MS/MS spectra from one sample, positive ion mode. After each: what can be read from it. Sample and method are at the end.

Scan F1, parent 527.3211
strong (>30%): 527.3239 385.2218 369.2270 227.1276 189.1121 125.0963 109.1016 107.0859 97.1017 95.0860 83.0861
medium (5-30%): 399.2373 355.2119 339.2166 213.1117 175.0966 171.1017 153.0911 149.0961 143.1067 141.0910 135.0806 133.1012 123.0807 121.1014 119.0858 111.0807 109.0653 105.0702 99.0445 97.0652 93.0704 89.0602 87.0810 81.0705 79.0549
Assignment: Level 4: C28H47O9+. RT 4.9 min.
Assigned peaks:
- 527.3239 C28H47O9+ precursor
- 399.2373 C21H35O7+
- 385.2218 C20H33O7+
- 369.2270 C20H33O6+
- 355.2119 C19H31O6+
- 339.2166 C19H31O5+
- 227.1276 C12H19O4+
- 213.1117 C11H17O4+
- 189.1121 C9H17O4+
- 175.0966 C8H15O4+
- 171.1017 C9H15O3+
- 153.0911 C9H13O2+
- 149.0961 C10H13O+
- 143.1067 C8H15O2+
- 141.0910 C8H13O2+
- 133.1012 C10H13+
- 121.1014 C9H13+
- 119.0858 C9H11+
- 111.0807 C7H11O+
- 109.1016 C8H13+
- 109.0653 C7H9O+
- 107.0859 C8H11+
- 105.0702 C8H9+
- 99.0445 C5H7O2+
- 97.1017 C7H13+
- 97.0652 C6H9O+
- 95.0860 C7H11+
- 93.0704 C7H9+
- 89.0602 C4H9O2+
- 87.0810 C5H11O+
- 83.0861 C6H11+
- 81.0705 C6H9+
- 79.0549 C6H7+

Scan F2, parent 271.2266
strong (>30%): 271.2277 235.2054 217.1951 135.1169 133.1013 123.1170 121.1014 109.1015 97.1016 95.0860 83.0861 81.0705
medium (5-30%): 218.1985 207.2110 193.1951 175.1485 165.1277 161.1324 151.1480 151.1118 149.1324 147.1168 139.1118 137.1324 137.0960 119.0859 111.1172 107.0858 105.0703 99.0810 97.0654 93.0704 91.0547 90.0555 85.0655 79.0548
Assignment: C16H31O3+; most likely C16H30O3 as [M+H]+. No structure assigned. RT 5.2 min.
Assigned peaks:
- 271.2277 C16H31O3+ precursor
- 235.2054 C16H27O+
- 217.1951 C16H25+
- 207.2110 C15H27+
- 193.1951 C14H25+
- 175.1485 C13H19+
- 151.1480 C11H19+
- 149.1324 C11H17+
- 147.1168 C11H15+
- 139.1118 C9H15O+
- 137.1324 C10H17+
- 137.0960 C9H13O+
- 135.1169 C10H15+
- 133.1013 C10H13+
- 123.1170 C9H15+
- 121.1014 C9H13+
- 119.0859 C9H11+
- 111.1172 C8H15+
- 109.1015 C8H13+
- 107.0858 C8H11+
- 105.0703 C8H9+
- 99.0810 C6H11O+
- 97.1016 C7H13+
- 97.0654 C6H9O+
- 95.0860 C7H11+
- 93.0704 C7H9+
- 91.0547 C7H7+
- 85.0655 C5H9O+
- 83.0861 C6H11+
- 81.0705 C6H9+
- 79.0548 C6H7+

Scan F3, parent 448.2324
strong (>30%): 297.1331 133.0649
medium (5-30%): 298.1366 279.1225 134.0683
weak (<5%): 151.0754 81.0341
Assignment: C24H34NO7+; most likely C24H30O7 as [M+NH4]+. No structure assigned. RT 4.6 min.
Assigned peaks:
- 297.1331 C15H21O6+
- 279.1225 C15H19O5+
- 151.0754 C9H11O2+
- 133.0649 C9H9O+
- 81.0341 C5H5O+

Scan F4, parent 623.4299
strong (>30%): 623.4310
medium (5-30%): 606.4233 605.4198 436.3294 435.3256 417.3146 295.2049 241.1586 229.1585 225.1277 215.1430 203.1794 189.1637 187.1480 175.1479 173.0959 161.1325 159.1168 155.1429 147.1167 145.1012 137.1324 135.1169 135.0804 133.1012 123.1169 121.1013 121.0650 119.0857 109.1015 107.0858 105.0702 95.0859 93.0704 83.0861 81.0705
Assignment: Composition C39H59O6+; not identified further. RT 5.5 min.
Assigned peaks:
- 623.4310 C39H59O6+ precursor
- 605.4198 C39H57O5+
- 435.3256 C30H43O2+
- 417.3146 C30H41O+
- 295.2049 C21H27O+
- 241.1586 C17H21O+
- 229.1585 C16H21O+
- 225.1277 C16H17O+
- 215.1430 C15H19O+
- 203.1794 C15H23+
- 189.1637 C14H21+
- 187.1480 C14H19+
- 175.1479 C13H19+
- 173.0959 C12H13O+
- 161.1325 C12H17+
- 159.1168 C12H15+
- 155.1429 C10H19O+
- 147.1167 C11H15+
- 145.1012 C11H13+
- 137.1324 C10H17+
- 135.1169 C10H15+
- 133.1012 C10H13+
- 123.1169 C9H15+
- 121.1013 C9H13+
- 121.0650 C8H9O+
- 119.0857 C9H11+
- 109.1015 C8H13+
- 107.0858 C8H11+
- 105.0702 C8H9+
- 95.0859 C7H11+
- 93.0704 C7H9+
- 83.0861 C6H11+
- 81.0705 C6H9+

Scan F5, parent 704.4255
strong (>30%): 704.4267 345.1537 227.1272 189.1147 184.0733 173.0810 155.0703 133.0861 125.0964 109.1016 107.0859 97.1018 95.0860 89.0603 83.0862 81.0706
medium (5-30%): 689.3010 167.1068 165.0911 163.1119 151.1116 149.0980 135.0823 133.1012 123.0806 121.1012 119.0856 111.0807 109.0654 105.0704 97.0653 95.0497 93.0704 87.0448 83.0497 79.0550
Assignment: Precursor ion composition C39H63NO8P+; no structure assigned. RT 5.0 min.
Assigned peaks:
- 704.4267 C39H63NO8P+ precursor
- 227.1272 C12H19O4+
- 189.1147 C12H15NO+•
- 184.0733 C5H15NO4P+
- 173.0810 C8H13O4+
- 167.1068 C10H15O2+
- 165.0911 C10H13O2+
- 163.1119 C11H15O+
- 155.0703 C8H11O3+
- 151.1116 C10H15O+
- 133.1012 C10H13+
- 121.1012 C9H13+
- 119.0856 C9H11+
- 111.0807 C7H11O+
- 109.1016 C8H13+
- 109.0654 C7H9O+
- 107.0859 C8H11+
- 105.0704 C8H9+
- 97.1018 C7H13+
- 97.0653 C6H9O+
- 95.0860 C7H11+
- 95.0497 C6H7O+
- 93.0704 C7H9+
- 87.0448 C4H7O2+
- 83.0862 C6H11+
- 83.0497 C5H7O+
- 81.0706 C6H9+
- 79.0550 C6H7+

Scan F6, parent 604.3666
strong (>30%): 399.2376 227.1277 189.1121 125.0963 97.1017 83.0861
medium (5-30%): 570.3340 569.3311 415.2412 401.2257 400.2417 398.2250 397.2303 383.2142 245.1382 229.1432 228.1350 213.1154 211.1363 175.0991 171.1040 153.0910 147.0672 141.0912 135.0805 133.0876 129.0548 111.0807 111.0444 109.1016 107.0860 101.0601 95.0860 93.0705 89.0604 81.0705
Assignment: Composition C30H54NO11+; not identified further. RT 5.0 min.
Assigned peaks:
- 569.3311 C30H49O10+
- 399.2376 C21H35O7+
- 245.1382 C12H21O5+
- 229.1432 C12H21O4+
- 227.1277 C12H19O4+
- 213.1154 C14H15NO+•
- 211.1363 C15H17N+•
- 189.1121 C9H17O4+
- 171.1040 C12H13N+•
- 153.0910 C9H13O2+
- 141.0912 C8H13O2+
- 129.0548 C6H9O3+
- 111.0807 C7H11O+
- 111.0444 C6H7O2+
- 109.1016 C8H13+
- 107.0860 C8H11+
- 101.0601 C5H9O2+
- 97.1017 C7H13+
- 95.0860 C7H11+
- 93.0705 C7H9+
- 89.0604 C4H9O2+
- 83.0861 C6H11+
- 81.0705 C6H9+

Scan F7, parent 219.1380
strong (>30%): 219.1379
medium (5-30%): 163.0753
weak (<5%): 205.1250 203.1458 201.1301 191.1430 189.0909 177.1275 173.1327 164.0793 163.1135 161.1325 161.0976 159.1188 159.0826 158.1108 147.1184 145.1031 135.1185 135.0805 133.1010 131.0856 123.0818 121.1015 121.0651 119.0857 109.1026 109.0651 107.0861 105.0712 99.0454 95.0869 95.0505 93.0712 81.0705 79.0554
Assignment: Composition C14H19O2+; not identified further. RT 4.4 min.
Assigned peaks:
- 219.1379 C14H19O2+ precursor
- 191.1430 C13H19O+
- 189.0909 C12H13O2+
- 177.1275 C12H17O+
- 173.1327 C13H17+
- 163.0753 C10H11O2+
- 161.1325 C12H17+
- 133.1010 C10H13+
- 131.0856 C10H11+
- 121.1015 C9H13+
- 121.0651 C8H9O+
- 119.0857 C9H11+
- 109.0651 C7H9O+
- 107.0861 C8H11+
- 81.0705 C6H9+

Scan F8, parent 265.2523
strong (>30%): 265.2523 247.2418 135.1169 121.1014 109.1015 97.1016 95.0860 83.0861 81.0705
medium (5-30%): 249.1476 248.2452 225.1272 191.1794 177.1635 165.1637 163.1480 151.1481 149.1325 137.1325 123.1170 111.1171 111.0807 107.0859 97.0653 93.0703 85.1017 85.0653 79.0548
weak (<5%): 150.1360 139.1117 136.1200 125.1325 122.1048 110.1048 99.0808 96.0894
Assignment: Composition C18H33O+; not identified further. Class: Fatty Acyls. RT 5.5 min.
Assigned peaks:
- 265.2523 C18H33O+ precursor
- 247.2418 C18H31+
- 191.1794 C14H23+
- 177.1635 C13H21+
- 165.1637 C12H21+
- 163.1480 C12H19+
- 151.1481 C11H19+
- 149.1325 C11H17+
- 139.1117 C9H15O+
- 137.1325 C10H17+
- 135.1169 C10H15+
- 125.1325 C9H17+
- 123.1170 C9H15+
- 121.1014 C9H13+
- 111.1171 C8H15+
- 111.0807 C7H11O+
- 109.1015 C8H13+
- 107.0859 C8H11+
- 99.0808 C6H11O+
- 97.1016 C7H13+
- 97.0653 C6H9O+
- 95.0860 C7H11+
- 93.0703 C7H9+
- 85.1017 C6H13+
- 85.0653 C5H9O+
- 83.0861 C6H11+
- 81.0705 C6H9+
- 79.0548 C6H7+

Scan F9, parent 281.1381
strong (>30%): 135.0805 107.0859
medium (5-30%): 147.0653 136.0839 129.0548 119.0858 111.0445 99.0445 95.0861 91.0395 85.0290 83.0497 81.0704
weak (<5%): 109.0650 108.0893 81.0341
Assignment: Composition C15H21O5+; not identified further. RT 4.9 min.
Possible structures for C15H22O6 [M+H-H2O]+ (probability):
- Cc1ccc(C2OC(CO)C(O)C(C(O)CO)O2)cc1C, p=9%
- Cc1ccc(C2OCC(O)C(C(O)C(O)CO)O2)c(C)c1, p=5%
- not listed, p=86%
Assigned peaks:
- 147.0653 C6H11O4+
- 129.0548 C6H9O3+
- 119.0858 C9H11+
- 111.0445 C6H7O2+
- 109.0650 C7H9O+
- 107.0859 C8H11+
- 99.0445 C5H7O2+
- 95.0861 C7H11+
- 91.0395 C3H7O3+
- 85.0290 C4H5O2+
- 83.0497 C5H7O+
- 81.0704 C6H9+
- 81.0341 C5H5O+

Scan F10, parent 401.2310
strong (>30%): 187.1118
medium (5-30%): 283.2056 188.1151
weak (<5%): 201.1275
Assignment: C24H33O5+; most likely C24H32O5 as [M+H]+. No structure assigned. Class: Prenol lipids. RT 5.2 min.
Possible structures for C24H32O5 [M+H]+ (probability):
- Abiesadine q, CC(C)c1ccc2c(c1)C(=O)CC1C(C)(COC(=O)CCC(=O)O)CCCC21C, p=44%
- COC(=O)CC(=O)OCC1(C)CCCC2(C)c3ccc(C(C)C)cc3C(=O)CC12 (in silico), p=4%
- not listed, p=52%
Assigned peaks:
- 283.2056 C20H27O+
- 201.1275 C14H17O+
- 187.1118 C13H15O+

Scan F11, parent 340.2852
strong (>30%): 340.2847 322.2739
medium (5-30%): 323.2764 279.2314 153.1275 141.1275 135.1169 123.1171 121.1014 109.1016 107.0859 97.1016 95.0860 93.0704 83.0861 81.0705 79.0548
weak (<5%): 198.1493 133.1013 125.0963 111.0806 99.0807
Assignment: Composition C20H38NO3+; not identified further. RT 5.1 min.
Assigned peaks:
- 340.2847 C20H38NO3+ precursor
- 322.2739 C20H36NO2+
- 279.2314 C18H31O2+
- 198.1493 C11H20NO2+
- 153.1275 C10H17O+
- 141.1275 C9H17O+
- 135.1169 C10H15+
- 133.1013 C10H13+
- 123.1171 C9H15+
- 121.1014 C9H13+
- 111.0806 C7H11O+
- 109.1016 C8H13+
- 107.0859 C8H11+
- 99.0807 C6H11O+
- 97.1016 C7H13+
- 95.0860 C7H11+
- 93.0704 C7H9+
- 83.0861 C6H11+
- 81.0705 C6H9+
- 79.0548 C6H7+

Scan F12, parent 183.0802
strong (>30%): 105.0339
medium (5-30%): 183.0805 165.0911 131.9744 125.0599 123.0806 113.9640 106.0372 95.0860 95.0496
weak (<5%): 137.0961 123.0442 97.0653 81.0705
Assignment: Best structure, with high confidence: Benzophenone, O=C(c1ccccc1)c1ccccc1 (C13H10O, [M+H]+). Class: Benzene and substituted derivatives. RT 4.9 min.
Possible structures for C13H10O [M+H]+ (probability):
- Benzophenone, O=C(c1ccccc1)c1ccccc1, p=94%
- not listed, p=6%
Assigned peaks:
- 183.0805 C13H11O+ precursor
- 105.0339 C7H5O+ benzoyl
- 95.0496 C6H7O+

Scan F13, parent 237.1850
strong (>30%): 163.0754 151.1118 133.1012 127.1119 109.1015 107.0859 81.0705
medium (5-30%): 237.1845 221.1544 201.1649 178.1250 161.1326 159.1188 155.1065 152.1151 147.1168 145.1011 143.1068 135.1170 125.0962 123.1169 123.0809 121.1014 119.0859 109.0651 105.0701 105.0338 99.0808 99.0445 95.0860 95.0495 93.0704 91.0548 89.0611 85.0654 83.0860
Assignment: Composition C15H25O2+; not identified further. RT 4.4 min.
Assigned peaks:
- 237.1845 C15H25O2+ precursor
- 221.1544 C14H21O2+
- 201.1649 C15H21+
- 161.1326 C12H17+
- 155.1065 C9H15O2+
- 151.1118 C10H15O+
- 147.1168 C11H15+
- 143.1068 C8H15O2+
- 135.1170 C10H15+
- 133.1012 C10H13+
- 127.1119 C8H15O+
- 123.1169 C9H15+
- 121.1014 C9H13+
- 119.0859 C9H11+
- 109.1015 C8H13+
- 109.0651 C7H9O+
- 107.0859 C8H11+
- 105.0701 C8H9+
- 105.0338 C7H5O+
- 99.0808 C6H11O+
- 99.0445 C5H7O2+
- 95.0860 C7H11+
- 95.0495 C6H7O+
- 93.0704 C7H9+
- 91.0548 C7H7+
- 85.0654 C5H9O+
- 83.0860 C6H11+
- 81.0705 C6H9+

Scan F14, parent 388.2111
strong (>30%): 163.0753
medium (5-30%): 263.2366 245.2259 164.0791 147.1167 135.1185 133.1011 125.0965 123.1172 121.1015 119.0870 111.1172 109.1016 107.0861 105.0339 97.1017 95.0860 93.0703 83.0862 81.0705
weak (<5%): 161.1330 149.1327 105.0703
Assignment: Composition C22H30NO5+; not identified further. RT 5.3 min.
Assigned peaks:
- 163.0753 C10H11O2+
- 161.1330 C12H17+
- 149.1327 C11H17+
- 147.1167 C11H15+
- 133.1011 C10H13+
- 123.1172 C9H15+
- 121.1015 C9H13+
- 111.1172 C8H15+
- 109.1016 C8H13+
- 107.0861 C8H11+
- 105.0703 C8H9+
- 105.0339 C7H5O+
- 97.1017 C7H13+
- 95.0860 C7H11+
- 93.0703 C7H9+
- 83.0862 C6H11+
- 81.0705 C6H9+

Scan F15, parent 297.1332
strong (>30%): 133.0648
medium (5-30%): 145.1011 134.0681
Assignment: C15H21O6+; most likely C15H20O6 as [M+H]+. No structure assigned. RT 4.6 min.
Assigned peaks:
- 145.1011 C11H13+
- 133.0648 C9H9O+

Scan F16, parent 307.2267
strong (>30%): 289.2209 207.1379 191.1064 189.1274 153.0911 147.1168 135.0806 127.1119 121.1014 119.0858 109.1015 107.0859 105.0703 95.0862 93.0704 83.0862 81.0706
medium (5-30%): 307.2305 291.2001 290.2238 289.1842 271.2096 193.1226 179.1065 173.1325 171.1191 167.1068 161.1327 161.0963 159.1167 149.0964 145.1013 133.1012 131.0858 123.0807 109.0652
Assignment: C19H31O3+; most likely C19H30O3 as [M+H]+. No structure assigned. RT 4.7 min.
Assigned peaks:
- 307.2305 C19H31O3+ precursor
- 207.1379 C13H19O2+
- 193.1226 C12H17O2+
- 191.1064 C12H15O2+
- 189.1274 C13H17O+
- 179.1065 C11H15O2+
- 173.1325 C13H17+
- 167.1068 C10H15O2+
- 161.1327 C12H17+
- 161.0963 C11H13O+
- 159.1167 C12H15+
- 153.0911 C9H13O2+
- 149.0964 C10H13O+
- 147.1168 C11H15+
- 145.1013 C11H13+
- 133.1012 C10H13+
- 131.0858 C10H11+
- 127.1119 C8H15O+
- 121.1014 C9H13+
- 119.0858 C9H11+
- 109.1015 C8H13+
- 109.0652 C7H9O+
- 107.0859 C8H11+
- 105.0703 C8H9+
- 95.0862 C7H11+
- 93.0704 C7H9+
- 83.0862 C6H11+
- 81.0706 C6H9+

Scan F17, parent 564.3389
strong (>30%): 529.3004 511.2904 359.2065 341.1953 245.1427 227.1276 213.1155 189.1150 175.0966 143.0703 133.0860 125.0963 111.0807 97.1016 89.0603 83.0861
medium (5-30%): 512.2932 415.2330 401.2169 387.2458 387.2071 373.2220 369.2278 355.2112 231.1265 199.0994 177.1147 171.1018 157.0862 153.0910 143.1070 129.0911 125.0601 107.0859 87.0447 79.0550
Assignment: Composition C27H50NO11+; not identified further. RT 4.5 min.
Assigned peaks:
- 529.3004 C27H45O10+
- 511.2904 C27H43O9+
- 415.2330 C21H35O8+
- 401.2169 C20H33O8+
- 373.2220 C19H33O7+
- 369.2278 C20H33O6+
- 359.2065 C18H31O7+
- 355.2112 C19H31O6+
- 341.1953 C18H29O6+
- 231.1265 C14H17NO2+•
- 227.1276 C12H19O4+
- 213.1155 C14H15NO+•
- 199.0994 C13H13NO+•
- 189.1150 C12H15NO+•
- 177.1147 C11H15NO+•
- 175.0966 C8H15O4+
- 171.1018 C9H15O3+
- 157.0862 C8H13O3+
- 153.0910 C9H13O2+
- 143.1070 C8H15O2+
- 143.0703 C7H11O3+
- 133.0860 C6H13O3+
- 129.0911 C7H13O2+
- 125.0601 C7H9O2+
- 111.0807 C7H11O+
- 107.0859 C8H11+
- 97.1016 C7H13+
- 89.0603 C4H9O2+
- 87.0447 C4H7O2+
- 83.0861 C6H11+
- 79.0550 C6H7+

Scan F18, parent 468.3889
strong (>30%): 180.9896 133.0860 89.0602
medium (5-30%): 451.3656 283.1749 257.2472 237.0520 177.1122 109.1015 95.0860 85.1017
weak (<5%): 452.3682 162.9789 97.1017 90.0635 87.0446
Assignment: C24H54NO7+; most likely C24H50O7 as [M+NH4]+. No structure assigned. Class: Organooxygen compounds. RT 5.6 min.
Possible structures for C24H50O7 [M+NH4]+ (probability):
- Hexaethylene glycol monododecyl ether, CCCCCCCCCCCCOCCOCCOCCOCCOCCOCCO, p=44%
- not listed, p=56%
Assigned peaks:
- 451.3656 C24H51O7+
- 283.1749 C12H27O7+
- 257.2472 C16H33O2+
- 109.1015 C8H13+
- 97.1017 C7H13+
- 95.0860 C7H11+
- 87.0446 C4H7O2+
- 85.1017 C6H13+

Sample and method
Source given for the study: environmental samples
Instrument: Q Exactive
Preparation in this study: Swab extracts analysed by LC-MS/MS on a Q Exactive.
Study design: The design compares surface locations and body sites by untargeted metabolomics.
Material: car surface swab
Study: MS Human habitat Group 3
Accession: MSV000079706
